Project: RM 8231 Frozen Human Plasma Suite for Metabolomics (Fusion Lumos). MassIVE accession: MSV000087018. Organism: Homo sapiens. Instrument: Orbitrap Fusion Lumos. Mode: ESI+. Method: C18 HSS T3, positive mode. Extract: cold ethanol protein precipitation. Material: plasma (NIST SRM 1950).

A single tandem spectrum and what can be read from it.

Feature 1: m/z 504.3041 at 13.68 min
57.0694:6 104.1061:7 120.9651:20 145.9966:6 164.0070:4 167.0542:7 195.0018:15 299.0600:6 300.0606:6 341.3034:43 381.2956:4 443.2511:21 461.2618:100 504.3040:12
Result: Level 3: C23H48NO7P | [M+Na]+ | LPE 18:0 or isomer.
Peaks:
- 145.9966 C2H6NNaO3P+
- 164.0070 C2H8NNaO4P+
- 195.0018 C3H9NaO6P+
- 341.3034 C21H41O3+ (loss of C2H7NNaO4P)
- 381.2956 C21H42NaO4+ (loss of C2H6NO3P)
- 443.2511 C21H41NaO6P+ (loss of C2H7NO)
- 461.2618 C21H43NaO7P+ (loss of C2H5N)
- 504.3040 precursor
